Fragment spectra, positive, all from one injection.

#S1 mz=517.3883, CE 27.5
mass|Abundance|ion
55.055|0.14|C4H7+
67.055|0.37|C5H7+
69.071|0.15|C5H9+
79.055|0.25|C6H7+
81.071|0.39|C6H9+
83.086|0.10|C6H11+
91.055|0.21|C7H7+
93.070|0.31|C7H9+
95.086|0.29|C7H11+
105.070|0.24|C8H9+
107.086|0.21|C8H11+
109.101|0.16|C8H13+
117.070|0.09|C9H9+
119.086|0.27|C9H11+
121.101|0.19|C9H13+
131.086|0.18|C10H11+
133.101|0.20|C10H13+
135.117|0.13|C10H15+
145.101|0.16|C11H13+
147.117|0.13|C11H15+
149.132|0.06|C11H17+
159.117|0.12|C12H15+
161.132|0.08|C12H17+
173.133|0.09|C13H17+
425.341|0.17|C29H45O2+
443.352|0.06|C29H47O3+
499.378|0.21|C32H51O4+
517.388|1.00|precursor
Assignment: The ion is C32H53O5+. Confidence 0.98.

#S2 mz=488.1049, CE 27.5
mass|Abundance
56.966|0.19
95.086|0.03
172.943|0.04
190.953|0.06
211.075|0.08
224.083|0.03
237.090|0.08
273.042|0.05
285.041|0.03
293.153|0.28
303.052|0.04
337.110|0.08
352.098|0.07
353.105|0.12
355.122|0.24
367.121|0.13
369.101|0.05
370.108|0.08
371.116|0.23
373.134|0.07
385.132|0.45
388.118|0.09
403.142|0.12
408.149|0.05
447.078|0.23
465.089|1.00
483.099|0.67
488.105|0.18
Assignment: No annotation.

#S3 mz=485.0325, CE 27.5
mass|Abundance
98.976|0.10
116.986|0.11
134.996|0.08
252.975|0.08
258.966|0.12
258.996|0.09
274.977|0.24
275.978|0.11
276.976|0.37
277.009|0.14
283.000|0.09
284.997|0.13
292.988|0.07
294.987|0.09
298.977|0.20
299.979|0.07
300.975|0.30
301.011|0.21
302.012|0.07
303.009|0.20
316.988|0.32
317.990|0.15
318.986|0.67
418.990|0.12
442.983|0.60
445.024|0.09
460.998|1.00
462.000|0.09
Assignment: Unknown.

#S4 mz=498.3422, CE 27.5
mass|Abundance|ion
55.055|0.11|C4H7+
57.034|0.15|C3H5O+
58.066|0.05|
67.055|0.62|C5H7+
69.071|0.21|C5H9+
79.055|0.34|C6H7+
81.071|0.79|C6H9+
83.086|0.14|C6H11+
91.055|0.16|C7H7+
93.070|0.62|C7H9+
95.086|0.18|C7H11+
97.065|0.13|C6H9O+
105.070|0.06|C8H9+
107.086|0.34|C8H11+
111.081|0.06|C7H11O+
117.070|0.09|C9H9+
121.101|0.14|C9H13+
131.085|0.10|C10H11+
133.101|0.08|C10H13+
135.117|0.10|C10H15+
149.132|0.39|C11H17+
159.117|0.15|C12H15+
177.128|0.09|C12H17O+
195.138|0.20|C12H19O2+
236.149|0.33|C10H22NO5+
269.175|1.00|C15H25O4+
463.305|0.93|C27H43O6+
480.366|0.07|
Assignment: The ion is C27H48NO7+. Confidence 1.00.

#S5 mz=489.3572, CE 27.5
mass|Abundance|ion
55.055|0.17|C4H7+
67.055|0.83|C5H7+
69.071|0.16|C5H9+
79.055|0.29|C6H7+
81.070|0.42|C6H9+
83.086|0.11|C6H11+
91.055|0.26|C7H7+
93.070|0.35|C7H9+
95.086|0.30|C7H11+
105.070|0.25|C8H9+
107.086|0.21|C8H11+
109.101|0.50|C8H13+
117.070|0.10|C9H9+
119.086|0.29|C9H11+
121.101|0.20|C9H13+
131.086|0.21|C10H11+
133.101|0.18|C10H13+
135.117|0.12|C10H15+
145.101|0.17|C11H13+
147.117|0.14|C11H15+
159.117|0.12|C12H15+
161.133|0.08|C12H17+
173.118|0.11|C9H17O3+
173.133|0.09|C13H17+
379.298|0.10|
397.310|0.12|C27H41O2+
471.347|0.12|C30H47O4+
489.359|1.00|precursor
Assignment: The ion is C30H49O5+. Confidence 1.00.

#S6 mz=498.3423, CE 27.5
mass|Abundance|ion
55.055|0.12|C4H7+
57.034|0.13|C3H5O+
67.055|0.54|C5H7+
69.071|0.19|C5H9+
71.050|0.04|C4H7O+
79.055|0.31|C6H7+
81.070|0.68|C6H9+
83.050|0.05|C5H7O+
83.086|0.11|C6H11+
85.065|0.04|C5H9O+
91.055|0.17|C7H7+
93.070|0.53|C7H9+
95.086|0.18|C7H11+
97.065|0.09|C6H9O+
105.070|0.08|C8H9+
107.086|0.25|C8H11+
111.081|0.07|C7H11O+
117.070|0.06|C9H9+
121.101|0.14|C9H13+
131.086|0.08|C10H11+
133.101|0.11|C10H13+
135.117|0.07|C10H15+
149.132|0.28|C11H17+
159.117|0.12|C12H15+
177.128|0.05|C12H17O+
195.138|0.18|C12H19O2+
269.175|1.00|C15H25O4+
463.305|0.98|C27H43O6+
Assignment: C27H48NO7+; most likely C27H44O7 as [M+NH4]+. No structure assigned. Confidence 0.99.

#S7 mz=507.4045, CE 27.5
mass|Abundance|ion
55.055|0.16|C4H7+
57.071|0.44|C4H9+
67.055|0.62|C5H7+
69.071|0.24|C5H9+
71.086|0.31|C5H11+
79.055|0.25|C6H7+
81.071|0.85|C6H9+
83.086|0.24|C6H11+
85.102|0.18|C6H13+
91.055|0.18|C7H7+
93.070|0.33|C7H9+
95.086|0.33|C7H11+
97.065|0.07|C6H9O+
97.102|0.12|C7H13+
107.086|0.22|C8H11+
109.101|0.13|C8H13+
117.070|0.07|C9H9+
121.101|0.12|C9H13+
123.117|0.09|C9H15+
131.086|0.07|C10H11+
133.102|0.06|C10H13+
135.117|0.05|C10H15+
149.133|0.25|C11H17+
159.117|0.08|C12H15+
177.128|0.06|C12H17O+
195.138|0.12|C12H19O2+
239.237|0.07|C16H31O+
507.404|1.00|precursor
Assignment: Ion formula probably C31H55O5+.

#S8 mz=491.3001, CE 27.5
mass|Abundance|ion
55.055|0.06|C4H7+
57.034|0.02|
67.055|0.09|C5H7+
69.071|0.08|C5H9+
79.055|0.03|
81.071|0.09|C6H9+
83.086|0.05|C6H11+
91.055|0.10|C7H7+
93.070|0.04|C7H9+
95.086|0.09|C7H11+
97.102|0.03|
107.086|0.02|
109.102|0.04|
119.049|0.20|C8H7O+
121.101|0.03|
123.117|0.02|
135.117|0.03|
147.044|1.00|C9H7O2+
165.055|0.14|C9H9O3+
217.195|0.02|
235.206|0.03|
309.242|0.03|
327.253|0.16|C19H35O4+
Assignment: The ion is C28H43O7+. Confidence 0.98.

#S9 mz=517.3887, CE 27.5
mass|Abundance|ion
55.055|0.15|C4H7+
67.055|0.29|C5H7+
69.071|0.14|C5H9+
79.055|0.24|C6H7+
81.071|0.38|C6H9+
83.086|0.08|C6H11+
91.055|0.25|C7H7+
93.070|0.29|C7H9+
95.086|0.31|C7H11+
105.070|0.24|C8H9+
107.086|0.23|C8H11+
109.102|0.13|C8H13+
117.070|0.10|C9H9+
119.086|0.27|C9H11+
121.101|0.17|C9H13+
131.086|0.17|C10H11+
133.101|0.19|C10H13+
135.117|0.12|C10H15+
145.101|0.19|C11H13+
147.117|0.15|C11H15+
149.132|0.08|C11H17+
159.117|0.16|C12H15+
161.132|0.10|C12H17+
173.132|0.11|C13H17+
425.341|0.17|C29H45O2+
443.353|0.07|C29H47O3+
499.378|0.18|C32H51O4+
517.389|1.00|precursor
Assignment: The ion is C32H53O5+. Confidence 0.98.

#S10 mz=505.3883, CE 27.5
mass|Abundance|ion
55.055|0.11|C4H7+
57.071|0.45|C4H9+
67.055|0.29|C5H7+
69.071|0.11|C5H9+
71.086|0.30|C5H11+
79.055|0.13|C6H7+
81.034|0.88|C5H5O+
81.070|0.29|C6H9+
83.086|0.26|C6H11+
85.102|0.16|C6H13+
91.055|0.21|C7H7+
93.070|0.08|C7H9+
95.050|0.23|C6H7O+
95.086|0.31|C7H11+
97.102|0.10|C7H13+
105.070|0.16|C8H9+
109.101|0.14|C8H13+
111.081|0.08|C7H11O+
119.086|0.12|C9H11+
123.117|0.06|C9H15+
129.070|0.09|C10H9+
131.086|0.09|C10H11+
157.101|0.09|C12H13+
175.112|0.10|C12H15O+
193.122|0.60|C12H17O2+
239.237|0.11|C16H31O+
249.148|0.07|C15H21O3+
505.389|1.00|precursor
Assignment: The ion is C31H53O5+. Confidence 0.97.

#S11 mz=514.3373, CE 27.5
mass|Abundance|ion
55.055|0.33|C4H7+
57.034|0.22|C3H5O+
67.055|0.85|C5H7+
69.071|0.22|C5H9+
79.055|0.54|C6H7+
81.034|0.48|C5H5O+
81.071|0.97|C6H9+
83.086|0.34|C6H11+
85.029|0.29|C4H5O2+
91.055|0.54|C7H7+
93.070|0.65|C7H9+
95.050|0.25|C6H7O+
95.086|0.34|C7H11+
105.070|0.31|C8H9+
107.086|0.31|C8H11+
109.102|0.17|C8H13+
119.086|0.22|C9H11+
121.101|0.20|C9H13+
131.086|0.18|C10H11+
133.101|0.21|C10H13+
169.086|0.21|C9H13O3+
193.122|0.45|C12H17O2+
211.133|0.71|C12H19O3+
267.160|0.20|C15H23O4+
269.175|1.00|C15H25O4+
285.170|0.68|C15H25O5+
461.290|0.21|C27H41O6+
479.300|0.96|C27H43O7+
Assignment: C27H48NO8+; most likely C27H44O8 as [M+NH4]+. No structure assigned. Confidence 0.97.

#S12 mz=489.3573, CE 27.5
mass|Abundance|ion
55.055|0.15|C4H7+
67.055|0.57|C5H7+
69.071|0.16|C5H9+
79.055|0.24|C6H7+
81.071|0.39|C6H9+
83.086|0.09|C6H11+
91.055|0.24|C7H7+
93.070|0.34|C7H9+
95.086|0.25|C7H11+
105.070|0.27|C8H9+
107.086|0.19|C8H11+
109.101|0.28|C8H13+
117.070|0.09|C9H9+
119.086|0.25|C9H11+
121.101|0.16|C9H13+
131.086|0.17|C10H11+
133.101|0.17|C10H13+
135.117|0.12|C10H15+
145.101|0.17|C11H13+
147.117|0.13|C11H15+
159.117|0.14|C12H15+
161.133|0.08|C12H17+
171.117|0.08|C13H15+
173.133|0.09|C13H17+
379.299|0.11|C27H39O+
397.310|0.15|C27H41O2+
471.346|0.16|C30H47O4+
489.358|1.00|precursor
Assignment: The ion is C30H49O5+. Confidence 1.00.

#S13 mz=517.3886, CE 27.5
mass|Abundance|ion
55.055|0.16|C4H7+
67.055|0.35|C5H7+
69.071|0.16|C5H9+
79.055|0.24|C6H7+
81.071|0.42|C6H9+
83.086|0.08|C6H11+
91.055|0.24|C7H7+
93.070|0.34|C7H9+
95.086|0.34|C7H11+
105.034|0.08|C7H5O+
105.070|0.30|C8H9+
107.086|0.23|C8H11+
109.101|0.14|C8H13+
117.070|0.10|C9H9+
119.086|0.27|C9H11+
121.101|0.17|C9H13+
131.086|0.18|C10H11+
133.101|0.22|C10H13+
135.117|0.10|C10H15+
143.086|0.09|C11H11+
145.101|0.20|C11H13+
147.117|0.16|C11H15+
159.117|0.13|C12H15+
161.132|0.10|C12H17+
173.133|0.11|C13H17+
425.341|0.16|C29H45O2+
499.378|0.20|C32H51O4+
517.388|1.00|precursor
Assignment: The ion is C32H53O5+. Confidence 0.98.

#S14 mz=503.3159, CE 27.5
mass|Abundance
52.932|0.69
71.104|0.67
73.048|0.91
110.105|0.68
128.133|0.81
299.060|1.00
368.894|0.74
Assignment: No confident match or formula.

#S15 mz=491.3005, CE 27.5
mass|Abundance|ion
55.055|0.27|C4H7+
67.055|0.66|C5H7+
69.071|0.25|C5H9+
79.055|0.72|C6H7+
81.071|1.00|C6H9+
83.050|0.12|C5H7O+
83.086|0.14|C6H11+
91.055|0.61|C7H7+
93.070|0.53|C7H9+
95.050|0.20|C6H7O+
95.086|0.38|C7H11+
97.065|0.10|C6H9O+
105.070|0.54|C8H9+
107.049|0.09|C7H7O+
107.086|0.26|C8H11+
117.070|0.09|C9H9+
119.049|0.16|C8H7O+
119.086|0.37|C9H11+
121.101|0.21|C9H13+
123.117|0.23|C9H15+
133.101|0.10|C10H13+
147.044|0.81|C9H7O2+
147.117|0.67|C11H15+
165.128|0.22|C11H17O+
171.117|0.17|C13H15+
207.138|0.21|C13H19O2+
267.159|0.34|C15H23O4+
491.299|0.58|precursor
Assignment: The ion is C28H43O7+. Confidence 0.98.

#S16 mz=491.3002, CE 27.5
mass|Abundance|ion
55.055|0.08|C4H7+
57.034|0.04|
67.055|0.10|C5H7+
69.071|0.10|C5H9+
79.055|0.04|
81.071|0.14|C6H9+
83.086|0.06|C6H11+
91.055|0.12|C7H7+
93.070|0.05|C7H9+
95.086|0.12|C7H11+
97.065|0.02|
97.102|0.05|C7H13+
105.070|0.03|
107.086|0.04|
109.101|0.05|C8H13+
119.049|0.26|C8H7O+
119.086|0.02|
121.101|0.04|C9H13+
123.117|0.02|
133.101|0.02|
135.117|0.04|C10H15+
147.044|1.00|C9H7O2+
147.117|0.02|
165.055|0.10|C9H9O3+
217.195|0.04|
235.206|0.04|
309.242|0.03|
327.253|0.18|C19H35O4+
Assignment: The ion is C28H43O7+. Confidence 0.98.

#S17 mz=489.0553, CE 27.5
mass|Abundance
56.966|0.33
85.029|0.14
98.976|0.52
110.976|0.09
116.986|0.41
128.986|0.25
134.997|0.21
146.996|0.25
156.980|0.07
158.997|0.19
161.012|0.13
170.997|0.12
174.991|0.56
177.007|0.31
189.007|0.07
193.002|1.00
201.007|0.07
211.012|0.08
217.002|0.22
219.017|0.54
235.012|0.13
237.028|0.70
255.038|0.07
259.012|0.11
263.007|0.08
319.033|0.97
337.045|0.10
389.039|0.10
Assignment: Not annotated.

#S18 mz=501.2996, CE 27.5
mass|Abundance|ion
55.055|0.12|C4H7+
67.055|0.14|C5H7+
69.071|0.12|C5H9+
79.055|0.13|C6H7+
81.071|0.28|C6H9+
83.013|0.22|C4H3O2+
91.055|0.35|C7H7+
93.070|0.21|C7H9+
95.086|0.29|C7H11+
105.034|0.41|C7H5O+
105.070|0.27|C8H9+
107.086|0.21|C8H11+
109.101|0.17|C8H13+
119.086|0.15|C9H11+
121.101|0.14|C9H13+
147.117|0.15|C11H15+
163.075|0.15|C10H11O2+
167.070|0.11|C9H11O3+
191.070|0.31|C11H11O3+
203.179|0.12|C15H23+
241.123|0.22|C16H17O2+
251.106|0.24|C17H15O2+
254.094|0.17|C16H14O3+•
269.117|0.47|C17H17O3+
271.132|0.14|C17H19O3+
297.112|1.00|C18H17O4+
483.289|0.25|C33H39O3+
501.298|0.36|precursor
Assignment: The ion is best explained as C33H41O4+.

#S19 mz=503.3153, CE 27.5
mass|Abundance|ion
69.071|0.06|C5H9+
81.071|0.25|C6H9+
83.013|0.13|C4H3O2+
91.055|0.19|C7H7+
93.070|0.07|C7H9+
95.086|0.12|C7H11+
105.070|0.11|C8H9+
107.086|0.09|C8H11+
109.065|0.07|C7H9O+
109.102|0.08|C8H13+
119.086|0.06|C9H11+
121.101|0.08|C9H13+
123.117|0.05|C9H15+
125.060|0.06|C7H9O2+
127.075|0.15|C7H11O2+
129.070|0.07|C10H9+
131.086|0.11|C10H11+
143.086|0.07|C11H11+
152.047|0.04|
155.086|0.09|C12H11+
169.086|0.07|C9H13O3+
181.086|0.05|C10H13O3+
195.065|1.00|C10H11O4+
213.076|0.27|
293.226|0.07|C22H29+
299.128|0.34|C18H19O4+
485.305|0.07|C33H41O3+
503.316|0.15|precursor
Assignment: Formula only (level 4): ion C33H43O4+; adduct uncertain.

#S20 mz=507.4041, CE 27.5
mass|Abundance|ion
55.055|0.14|C4H7+
57.071|0.40|C4H9+
67.055|0.44|C5H7+
69.071|0.21|C5H9+
71.086|0.25|C5H11+
79.055|0.23|C6H7+
81.070|0.62|C6H9+
83.086|0.19|C6H11+
85.102|0.14|C6H13+
91.055|0.11|C7H7+
93.070|0.34|C7H9+
95.050|0.05|C6H7O+
95.086|0.32|C7H11+
97.065|0.06|C6H9O+
97.102|0.05|C7H13+
107.086|0.16|C8H11+
109.101|0.11|C8H13+
117.070|0.05|C9H9+
121.101|0.10|C9H13+
123.117|0.07|C9H15+
131.085|0.06|C10H11+
133.101|0.06|C10H13+
135.117|0.05|C10H15+
149.133|0.24|C11H17+
159.117|0.08|C12H15+
195.138|0.12|C12H19O2+
239.237|0.09|C16H31O+
507.404|1.00|precursor
Assignment: Ion formula probably C31H55O5+.

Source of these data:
Organism listed for the study: Morella rubra
Acquired on: Q Exactive
Title: Reference metabolome of Morella rubra, several tissues, redundant spectra removed
